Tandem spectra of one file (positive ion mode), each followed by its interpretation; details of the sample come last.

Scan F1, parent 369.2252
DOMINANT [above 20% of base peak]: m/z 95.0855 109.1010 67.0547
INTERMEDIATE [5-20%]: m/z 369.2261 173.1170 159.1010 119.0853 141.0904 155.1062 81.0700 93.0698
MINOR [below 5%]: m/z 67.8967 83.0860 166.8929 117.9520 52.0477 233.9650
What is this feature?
The ion is C20H33O6+. It comes off at 24.0 min.
Peak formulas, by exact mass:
  67.0547: C5H7+
  81.0700: C6H9+
  93.0698: C7H9+
  95.0855: C7H11+
  109.1010: C8H13+
  119.0853: C9H11+
  141.0904: C8H13O2+
  155.1062: C9H15O2+
  159.1010: C8H15O3+
  173.1170: C9H17O3+
  369.2261: precursor

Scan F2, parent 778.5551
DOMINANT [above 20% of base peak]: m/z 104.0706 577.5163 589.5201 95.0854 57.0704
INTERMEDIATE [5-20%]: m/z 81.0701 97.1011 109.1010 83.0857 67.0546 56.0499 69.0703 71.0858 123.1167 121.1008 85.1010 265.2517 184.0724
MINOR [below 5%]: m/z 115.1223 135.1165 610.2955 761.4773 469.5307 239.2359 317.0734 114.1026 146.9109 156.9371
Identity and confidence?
Best ion formula, uncertain: C41H81NO10P+. It comes off at 24.1 min.
Peak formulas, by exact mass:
  56.0499: C3H6N+
  57.0704: C4H9+
  67.0546: C5H7+
  69.0703: C5H9+
  71.0858: C5H11+
  81.0701: C6H9+
  83.0857: C6H11+
  85.1010: C6H13+
  95.0854: C7H11+
  97.1011: C7H13+
  104.0706: C4H10NO2+
  109.1010: C8H13+
  121.1008: C9H13+
  123.1167: C9H15+
  135.1165: C10H15+
  184.0724: C5H15NO4P+
  239.2359: C16H31O+
  265.2517: C18H33O+
  577.5163: C37H69O4+
  589.5201: C38H69O4+

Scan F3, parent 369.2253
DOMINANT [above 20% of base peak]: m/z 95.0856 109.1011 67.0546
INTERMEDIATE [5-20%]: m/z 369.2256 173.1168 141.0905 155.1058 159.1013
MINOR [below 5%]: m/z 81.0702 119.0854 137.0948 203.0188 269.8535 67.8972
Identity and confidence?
The ion is C20H33O6+. It comes off at 24.4 min.
Peak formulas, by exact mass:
  67.0546: C5H7+
  95.0856: C7H11+
  109.1011: C8H13+
  141.0905: C8H13O2+
  155.1058: C9H15O2+
  159.1013: C8H15O3+
  173.1168: C9H17O3+
  369.2256: precursor

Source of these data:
Source: Polaribacter dokdonensis
MS platform: Q Exactive Plus
Preparation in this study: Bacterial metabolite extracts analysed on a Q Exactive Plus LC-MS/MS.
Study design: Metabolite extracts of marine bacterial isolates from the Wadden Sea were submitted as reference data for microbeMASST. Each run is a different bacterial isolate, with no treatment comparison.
Material: bacterial metabolite extract
Setting: Wadden Sea isolate
Data set: microbeMASST submission MPI Bremen
Accession: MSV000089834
